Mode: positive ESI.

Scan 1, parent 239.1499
top (> 60 %): [136.1128 [C9H14N+] 195.1606 [C10H19N4+ loss of CO2]]
high (25–60 %): [89.0594 94.0631 114.1029 [C5H12N3+] 161.1093 178.1347 [C10H16N3+ loss of CH3NO2] 239.1529 [C11H19N4O2+ (precursor)]]
mid (5–25 %): [133.0859 196.1643]
Interpretation: Ion formula C11H19N4O2+; adduct and structure open. (p = 0.98). RT = 2.6 min

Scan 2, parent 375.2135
top (> 60 %): [214.1448 [C11H20NO3+] 321.1818 [C17H25N2O4+ loss of 3 H2O] 339.1924 [C17H27N2O5+ loss of 2 H2O]]
high (25–60 %): [357.2045 [C17H29N2O6+ loss of H2O]]
mid (5–25 %): [178.1239 [C11H16NO+] 196.1351 215.1461 229.1576 340.1963 375.2149 [C17H31N2O7+ (precursor)]]
Interpretation: Ion C17H31N2O7+, likely [M+H]+ of C17H30N2O7; structure open. (p = 0.78). RT = 2.6 min

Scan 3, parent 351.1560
top (> 60 %): [144.0803 [C10H10N+] 146.0599 [C9H8NO+] 188.0717 [C11H10NO2+] 229.0977 [C13H13N2O2+] 333.1442 [C17H21N2O5+ loss of H2O]]
high (25–60 %): [118.0645 [C8H8N+] 156.0663 [C7H10NO3+] 202.0730 [C11H10N2O2+•] 260.1309 316.1210]
Interpretation: Ion C17H23N2O6+, likely [M+H]+ of C17H22N2O6; structure open. (p = 0.96). RT = 2.7 min

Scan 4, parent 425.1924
top (> 60 %): [389.1722 [C20H25N2O6+ loss of 2 H2O]]
high (25–60 %): [264.1246 [C14H18NO4+] 341.1510 [C19H21N2O4+ loss of CH8O4]]
mid (5–25 %): [108.0442 [C6H6NO+] 120.0809 [C8H10N+] 124.0877 156.0120 204.0445 263.1395 [C14H19N2O3+] 407.1828 [C20H27N2O7+ loss of H2O]]
Interpretation: Ion C20H29N2O8+, likely [M+H]+ of C20H28N2O8; structure open. (p = 0.96). RT = 2.7 min.
Ranked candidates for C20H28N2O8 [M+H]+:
- O=C(CNC(Cc1ccccc1)C(=O)N1CCCC1C(=O)O)C(O)C(O)C(O)CO (in silico) 0.11
- O=C(O)C1CCCN1C(=O)C(Cc1ccccc1)NCC1(O)OC(CO)C(O)C1O (in silico) 0.04
- none of these 0.85

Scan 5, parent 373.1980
top (> 60 %): [150.1284 [C10H16N+] 293.1873 [C16H25N2O3+ loss of CH4O4] 311.1987 [C16H27N2O4+ loss of CH2O3] 329.2091 [C16H29N2O5+ loss of CO2]]
high (25–60 %): [108.0807 [C7H10N+] 148.1124 [C10H14N+] 179.1194 275.1774 [C16H23N2O2+ loss of CH6O5] 373.1999 [C17H29N2O7+ (precursor)]]
mid (5–25 %): [371.2160]
Interpretation: Formula only (level 4): C17H28N2O7, [M+H]+. RT = 2.8 min

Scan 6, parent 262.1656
top (> 60 %): [156.1026 [C8H14NO2+]]
high (25–60 %): [82.0651 [C5H8N+] 216.1234 [C10H18NO4+ loss of C2H6O]]
mid (5–25 %): [100.0756 [C5H10NO+] 128.0711 [C6H10NO2+] 129.0912 [C7H13O2+] 142.0871 [C7H12NO2+] 157.1051 174.1135 [C8H16NO3+ loss of C4H8O2] 185.1203]
Interpretation: Ion C12H24NO5+, likely [M+H]+ of C12H23NO5; structure open. Class: Carboxylic acids and derivatives. (p = 1.00). RT = 2.8 min

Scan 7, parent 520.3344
top (> 60 %): [89.0594 [C4H9O2+] 133.0865 [C6H13O3+]]
high (25–60 %): [177.1125 [C8H17O4+] 503.3078 [C22H47O12+ loss of NH3]]
mid (5–25 %): [134.0905 178.1194 219.1047 [C16H13N+•] 221.1389 [C10H21O5+] 459.2818 [C20H43O11+ loss of C2H7NO] 504.3057]
Interpretation: Ion formula C22H50NO12+; adduct and structure open. (p = 1.00). RT = 2.8 min

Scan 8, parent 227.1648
top (> 60 %): [127.1123 [C8H15O+] 151.1119 [C10H15O+ loss of C3H8O2] 209.1532 [C13H21O2+ loss of H2O]]
high (25–60 %): [109.1012 [C8H13+] 123.0806 [C8H11O+] 191.1439 [C13H19O+ loss of 2 H2O]]
mid (5–25 %): [149.0609 149.1330 [C11H17+ loss of C2H6O3] 169.1209 227.1645 [C13H23O3+ (precursor)]]
Interpretation: Ion formula C13H23O3+; adduct and structure open. (p = 1.00). RT = 2.9 min

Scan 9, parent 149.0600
top (> 60 %): [149.0606 [C9H9O2+ (precursor)]]
high (25–60 %): [105.0330 [C7H5O+ loss of C2H4O]]
mid (5–25 %): [95.0487 [C6H7O+ loss of C3H2O] 107.0486 [C7H7O+ loss of C2H2O]]
low (≤ 5 %): [86.9904 95.0842 107.0726 109.0407 113.9669 138.0542]
Interpretation: Ion C9H9O2+, likely [M+H]+ of C9H8O2; structure open. (p = 0.93). RT = 2.9 min.
Ranked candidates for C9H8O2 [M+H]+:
- Vinyl benzoate, C=COC(=O)c1ccccc1 0.30
- [6-(2-hydroxyethenyl)cyclohexa-2,4-dien-1-ylidene]methanone, O=C=C1C=CC=CC1C=CO 0.05
- none of these 0.65

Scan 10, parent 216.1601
top (> 60 %): [216.1603 [C11H22NO3+ (precursor)]]
high (25–60 %): [116.0703 [C5H10NO2+]]
mid (5–25 %): [83.0850 [C6H11+] 100.1120 [C6H14N+] 126.1286 [C8H16N+ loss of C3H6O3] 156.1387 [C9H18NO+ loss of C2H4O2] 198.1511]
low (≤ 5 %): [88.0763 [C4H10NO+] 118.0867 [C5H12NO2+ loss of C6H10O] 183.1384]
Interpretation: Ion C11H22NO3+, likely [M+H]+ of C11H21NO3; structure open. (p = 0.70). RT = 3.0 min

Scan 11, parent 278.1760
top (> 60 %): [232.1708 [C15H22NO+ loss of CH2O2]]
mid (5–25 %): [119.0736 [C8H9N+•] 120.0808 [C8H10N+] 130.0660 [C9H8N+] 156.0828 211.0788 214.1595 [C15H20N+ loss of CH2O2 + H2O] 225.0896 233.1737 278.1768 [C16H24NO3+ (precursor)]]
Interpretation: Ion C16H24NO3+, likely [M+H]+ of C16H23NO3; structure open. (p = 0.92). RT = 3.1 min.
Ranked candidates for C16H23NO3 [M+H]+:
- CCCCCC(=O)CNC(Cc1ccccc1)C(=O)O (in silico) 0.18
- none of these 0.82

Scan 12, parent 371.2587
top (> 60 %): [353.2488 [C24H33O2+ loss of H2O]]
high (25–60 %): [371.2564 [C24H35O3+ (precursor)]]
mid (5–25 %): [81.0696 [C6H9+] 95.0861 [C7H11+] 143.0862 [C11H11+] 145.1011 [C11H13+] 157.1010 [C12H13+] 183.1167 [C14H15+] 185.1318 245.1518]
Interpretation: Ion C24H35O3+, likely [M+H-2H2O]+ of C24H38O5; structure open. (p = 0.73). RT = 3.2 min.
Ranked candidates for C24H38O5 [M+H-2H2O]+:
- CC(CCC(=O)O)C1CCC2C3C(O)CC4CC(O)CCC4(C)C3C=C(O)C12C 0.14
- none of these 0.86

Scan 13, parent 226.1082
top (> 60 %): [136.1131 [C9H14N+ loss of C2H2O4] 180.1024 [C10H14NO2+ loss of CH2O2] 182.1180 [C10H16NO2+ loss of CO2]]
mid (5–25 %): [105.0326 127.0759 [C7H11O2+ loss of C4H5NO2] 134.0985 149.0603 [C9H9O2+ loss of C2H7NO2] 162.0927 181.1083 183.1206]
Interpretation: Ion C11H16NO4+, likely [M+H]+ of C11H15NO4; structure open. (p = 0.97). RT = 3.2 min

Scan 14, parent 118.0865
top (> 60 %): [118.0874 [C5H12NO2+ (precursor)]]
mid (5–25 %): [75.0418 89.0608 [C4H9O2+ loss of CH3N] 91.0583 97.0705 100.0763 [C5H10NO+ loss of H2O]]
low (≤ 5 %): [82.0649 [C5H8N+ loss of 2 H2O] 83.9262]
Interpretation: Ion formula C5H12NO2+; adduct and structure open. (p = 0.97). RT = 3.3 min

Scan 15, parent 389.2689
top (> 60 %): [353.2489 [C24H33O2+ loss of 2 H2O]]
high (25–60 %): [335.2379 [C24H31O+ loss of 3 H2O] 371.2596 [C24H35O3+ loss of H2O]]
mid (5–25 %): [131.0861 [C10H11+] 143.0869 157.1001 169.1010 [C13H13+] 199.1514 227.1387 354.2509]
Interpretation: Ion formula C24H37O4+; adduct and structure open. (p = 1.00). RT = 3.3 min.
Ranked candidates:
- 3,12-Diketocholanic acid, CC(CCC(=O)O)C1CCC2C3CCC4CC(=O)CCC4(C)C3CC(=O)C12C as [M+H]+ 0.10
- CC(CCC(=O)O)C1CCC2C3C(O)C(O)C4CC(O)CCC4(C)C3CC(O)C12C as [M+H-2H2O]+ 0.08
- none of these 0.82

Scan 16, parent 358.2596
top (> 60 %): [358.2599 [C19H36NO5+ (precursor)]]
mid (5–25 %): [81.0692 [C6H9+] 95.0855 [C7H11+] 137.1328 [C10H17+] 155.1434 [C10H19O+] 163.0756 [C10H11O2+] 299.1858 [C16H27O5+ loss of C3H9N]]
low (≤ 5 %): [85.0284 [C4H5O2+] 105.0323 156.1472]
Interpretation: Ion formula C19H36NO5+; adduct and structure open. (p = 1.00). RT = 3.4 min

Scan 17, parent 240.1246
top (> 60 %): [163.0760 [C10H11O2+ loss of C2H7NO2] 196.1346 [C11H18NO2+ loss of CO2]]
high (25–60 %): [105.0333 [C7H5O+] 150.1292 194.1187 [C11H16NO2+ loss of CH2O2]]
mid (5–25 %): [82.0634 106.0378 138.0555 [C7H8NO2+] 164.0787 197.1378]
Interpretation: Ion C12H18NO4+, likely [M+H]+ of C12H17NO4; structure open. (p = 0.90). RT = 3.4 min

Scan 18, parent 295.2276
top (> 60 %): [277.2155 [C18H29O2+ loss of H2O]]
high (25–60 %): [81.0698 [C6H9+] 83.0856 [C6H11+] 99.0802 [C6H11O+] 125.0973 [C8H13O+] 278.2220 295.2308 [C18H31O3+ (precursor)]]
mid (5–25 %): [135.1164 [C10H15+] 151.1129 [C10H15O+] 189.1137]
Interpretation: Ion formula C18H31O3+; adduct and structure open. (p = 1.00). RT = 3.5 min

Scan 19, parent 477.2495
top (> 60 %): [163.0760 [C10H11O2+]]
high (25–60 %): [105.0335 [C7H5O+] 117.0913 [C6H13O2+]]
mid (5–25 %): [164.0795 239.1278 [C13H19O4+]]
low (≤ 5 %): [123.0430 357.2012]
Interpretation: Ion formula C26H37O8+; adduct and structure open. (p = 0.99). RT = 3.5 min.
Ranked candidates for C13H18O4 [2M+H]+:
- 1-(2-hydroxypropoxy)propan-2-yl benzoate, CC(O)COCC(C)OC(=O)c1ccccc1 0.30
- 3-(3-hydroxypropoxy)propyl benzoate, O=C(OCCCOCCCO)c1ccccc1 0.12
- 1-(1-hydroxypropan-2-yloxy)propan-2-yl benzoate, CC(CO)OCC(C)OC(=O)c1ccccc1 0.08
- 2-(2-hydroxypropoxy)propyl benzoate, CC(O)COC(C)COC(=O)c1ccccc1 0.07
- none of these 0.43

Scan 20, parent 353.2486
top (> 60 %): [353.2488 [C24H33O2+ (precursor)]]
high (25–60 %): [143.0849 [C11H11+] 145.1018 [C11H13+] 157.1017 [C12H13+] 169.1023 [C13H13+] 245.1538 [C16H21O2+] 271.1705 [C18H23O2+ loss of C6H10] 335.2390 [C24H31O+ loss of H2O]]
mid (5–25 %): [235.1498 [C18H19+] 317.2276 [C24H29+ loss of 2 H2O]]
Interpretation: Ion formula C24H33O2+; adduct and structure open. (p = 1.00). RT = 3.6 min

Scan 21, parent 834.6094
top (> 60 %): [355.2641 [C24H35O2+]]
high (25–60 %): [356.2684 373.2754 [C24H37O3+] 426.3243 [C24H44NO5+]]
mid (5–25 %): [213.1630 [C16H21+] 374.2794 391.2882 427.3262 431.2763 [C33H35+] 817.5857 [C48H81O10+ loss of NH3]]
Interpretation: Ion formula C48H84NO10+; adduct and structure open. (p = 0.97). RT = 3.9 min

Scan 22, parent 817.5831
top (> 60 %): [355.2651 [C24H35O2+] 373.2746 [C24H37O3+]]
high (25–60 %): [356.2686]
mid (5–25 %): [145.1017 [C11H13+] 199.1480 [C15H19+] 211.1501 245.1561 374.2786 391.2866 [C24H39O4+]]
low (≤ 5 %): [337.2543 [C24H33O+]]
Interpretation: Ion formula C48H81O10+; adduct and structure open. (p = 1.00). RT = 3.9 min.
Ranked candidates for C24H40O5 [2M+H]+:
- cholic acid, CC(CCC(=O)O)C1CCC2C3C(O)CC4CC(O)CCC4(C)C3CC(O)C12C 0.30
- none of these 0.70

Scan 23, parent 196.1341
top (> 60 %): [196.1340 [C11H18NO2+ (precursor)]]
mid (5–25 %): [82.0644 [C5H8N+] 94.0647 [C6H8N+] 150.1287 [C10H16N+ loss of CH2O2]]
low (≤ 5 %): [82.9899 95.0689 108.0822 140.0711 [C7H10NO2+ loss of C4H8] 151.1313 168.1417]
Interpretation: Ion formula C11H18NO2+; adduct and structure open. (p = 0.99). RT = 3.9 min

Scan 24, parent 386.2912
top (> 60 %): [386.2918 [C21H40NO5+ (precursor)]]
mid (5–25 %): [95.0848 [C7H11+] 109.1017 [C8H13+] 183.1752 [C12H23O+]]
low (≤ 5 %): [81.0693 [C6H9+] 83.0854 [C6H11+] 85.0281 [C4H5O2+] 123.1169 [C9H15+] 165.1635 [C12H21+] 327.2192]
Interpretation: Ion formula C21H40NO5+; adduct and structure open. (p = 1.00). RT = 4.0 min

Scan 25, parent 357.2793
top (> 60 %): [357.2808 [C24H37O2+ (precursor)]]
high (25–60 %): [147.1170 [C11H15+] 163.0764 [C10H11O2+] 355.2658]
mid (5–25 %): [81.0697 [C6H9+] 95.0861 [C7H11+] 123.1171 [C9H15+] 133.1026 135.1175 [C10H15+] 159.1147]
Interpretation: Ion formula C24H37O2+; adduct and structure open. (p = 0.99). RT = 4.0 min

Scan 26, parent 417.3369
top (> 60 %): [381.3169 [C27H41O+ loss of 2 H2O]]
high (25–60 %): [399.3266 [C27H43O2+ loss of H2O] 417.3387 [C27H45O3+ (precursor)]]
mid (5–25 %): [109.1018 [C8H13+] 137.1301 145.1039 157.0999 159.1185 253.1952 382.3206]
Interpretation: Ion formula C27H45O3+; adduct and structure open. (p = 1.00). RT = 4.0 min.
Ranked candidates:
- Secalciferol, C=C1CCC(O)CC1=CC=C1CCCC2(C)C1CCC2C(C)CCC(O)C(C)(C)O as [M+H]+ 0.21
- Calcitriol, C=C1C(=CC=C2CCCC3(C)C2CCC3C(C)CCCC(C)(C)O)CC(O)CC1O as [M+H]+ 0.13
- Tacalcitol, C=C1C(=CC=C2CCCC3(C)C2CCC3C(C)CCC(O)C(C)C)CC(O)CC1O as [M+H]+ 0.08
- 5beta-Bufol, CC(CCCC(C)(O)CO)C1CCC2C3C(O)CC4CC(O)CCC4(C)C3CC(O)C12C as [M+H-2H2O]+ 0.04
- none of these 0.54

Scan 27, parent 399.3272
top (> 60 %): [381.3179 [C27H41O+ loss of H2O]]
high (25–60 %): [145.1022 [C11H13+] 399.3251 [C27H43O2+ (precursor)]]
mid (5–25 %): [105.0706 [C8H9+] 121.1011 [C9H13+] 147.1165 [C11H15+] 171.1193 199.1501 213.1657 382.3158]
Interpretation: Ion formula C27H43O2+; adduct and structure open. Class: Steroids and steroid derivatives. (p = 1.00). RT = 4.0 min.
Ranked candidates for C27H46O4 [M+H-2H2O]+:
- 3alpha,7alpha,12alpha-trihydroxy-5beta-cholestan-26-al, CC(C=O)CCCC(C)C1CCC2C3C(O)CC4CC(O)CCC4(C)C3CC(O)C12C 0.17
- none of these 0.83

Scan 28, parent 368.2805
top (> 60 %): [368.2813 [C21H38NO4+ (precursor)]]
high (25–60 %): [85.0281 [C4H5O2+]]
mid (5–25 %): [123.1186 366.1437]
low (≤ 5 %): [83.0844 121.1013 [C9H13+] 159.1183 189.1648 [C14H21+] 309.2120 366.1939]
Interpretation: Ion formula C21H38NO4+; adduct and structure open. (p = 0.95). RT = 4.1 min

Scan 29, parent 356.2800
top (> 60 %): [356.2802 [C20H38NO4+ (precursor)]]
mid (5–25 %): [83.0857 [C6H11+] 85.0278 [C4H5O2+] 177.1603 297.2080 [C17H29O4+ loss of C3H9N]]
low (≤ 5 %): [95.0825 97.1006 [C7H13+] 107.0841 133.1021 [C10H13+] 144.1020 [C7H14NO2+]]
Interpretation: Fragments are those of a acylcarnitine. Mass fits CAR 13:1, C20H37NO4, as [M+H]+. The chain is known only by its carbons and double bonds. RT = 4.1 min

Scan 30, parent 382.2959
top (> 60 %): [382.2952 [C22H40NO4+ (precursor)]]
high (25–60 %): [85.0281 [C4H5O2+]]
mid (5–25 %): [109.1017 [C8H13+] 144.1021 [C7H14NO2+]]
low (≤ 5 %): [81.0703 [C6H9+] 95.0846 123.1176 [C9H15+] 153.1313 241.1449 [C13H21O4+] 255.1655]
Interpretation: Ion formula C22H40NO4+; adduct and structure open. (p = 1.00). RT = 4.2 min

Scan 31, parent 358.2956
top (> 60 %): [358.2960 [C20H40NO4+ (precursor)]]
high (25–60 %): [85.0283 [C4H5O2+]]
mid (5–25 %): [163.0766 [C10H11O2+] 197.1919 299.2232 [C17H31O4+ loss of C3H9N]]
low (≤ 5 %): [81.0693 86.0332 105.0333 [C7H5O+] 121.1001 300.2299]
Interpretation: Ion formula C20H40NO4+; adduct and structure open. (p = 0.99). RT = 4.3 min

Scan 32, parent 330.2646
top (> 60 %): [149.0599 [C9H9O2+]]
high (25–60 %): [277.2179 [C18H29O2+ loss of 2 H2O + NH3]]
mid (5–25 %): [83.0476 93.0676 105.0341 [C7H5O+] 109.1008 [C8H13+] 121.1012 [C9H13+] 125.0954 [C8H13O+] 195.1381 295.2301]
Interpretation: Ion formula C18H36NO4+; adduct and structure open. (p = 0.96). RT = 4.5 min

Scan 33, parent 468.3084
top (> 60 %): [104.1075 [C5H14NO+] 184.0735 [C5H15NO4P+] 468.3107 [C22H47NO7P+ (precursor)]]
mid (5–25 %): [86.0954 97.0651 [C6H9O+] 105.1114 124.9993 [C2H6O4P+] 185.0764 285.2417 [C17H33O3+] 450.3064]
Interpretation: lysophosphatidylcholine; LPC 14:0; C22H46NO7P; [M+H]+. RT = 4.5 min

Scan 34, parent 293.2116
top (> 60 %): [293.2121 [C18H29O3+ (precursor)]]
high (25–60 %): [151.1118 [C10H15O+]]
mid (5–25 %): [93.0696 [C7H9+] 95.0503 [C6H7O+] 99.0796 121.1021 [C9H13+] 152.1162]
low (≤ 5 %): [97.1023 [C7H13+] 143.0857 [C11H11+] 275.2030]
Interpretation: Ion formula C18H29O3+; adduct and structure open. (p = 0.97). RT = 4.9 min.
Ranked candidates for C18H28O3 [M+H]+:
- 12,13(S)-EOTrE, CCC=CCC1OC1=CC=CCCCCCCCC(=O)O 0.15
- Mueggelone, CCC=CCC1OC1C=CC1CCCCCCCC(=O)O1 0.05
- none of these 0.80

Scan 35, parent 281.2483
top (> 60 %): [95.0851 [C7H11+] 97.1013 [C7H13+] 109.1016 [C8H13+] 111.1175 [C8H15+] 245.2268 [C18H29+ loss of 2 H2O]]
high (25–60 %): [81.0692 [C6H9+] 83.0868 93.0672 121.1006 [C9H13+] 161.1336]
Interpretation: Ion formula C18H33O2+; adduct and structure open. (p = 1.00). RT = 5.4 min

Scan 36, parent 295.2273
top (> 60 %): [277.2177 [C18H29O2+ loss of H2O]]
high (25–60 %): [151.1121 [C10H15O+]]
mid (5–25 %): [81.0320 81.0698 [C6H9+] 95.0846 107.0846 147.1162 [C11H15+] 161.1338 [C12H17+] 179.1403 278.2226]
Interpretation: Ion formula C18H31O3+; adduct and structure open. (p = 1.00). RT = 5.5 min

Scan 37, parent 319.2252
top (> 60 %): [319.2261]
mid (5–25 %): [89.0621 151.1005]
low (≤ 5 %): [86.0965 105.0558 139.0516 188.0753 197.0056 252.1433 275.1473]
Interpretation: No annotation. RT = 5.8 min

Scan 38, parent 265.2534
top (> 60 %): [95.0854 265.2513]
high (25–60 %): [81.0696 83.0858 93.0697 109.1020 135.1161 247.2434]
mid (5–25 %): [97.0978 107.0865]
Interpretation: No annotation. RT = 5.9 min

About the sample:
Sample origin: Homo sapiens
Mass spectrometer: maXis
Sample metadata: treatment: antibiotic use: <1 week; material: stool; clinical group: rotavirus vaccine responder; extract: 90% ethanol; cesarean delivery: No
Title: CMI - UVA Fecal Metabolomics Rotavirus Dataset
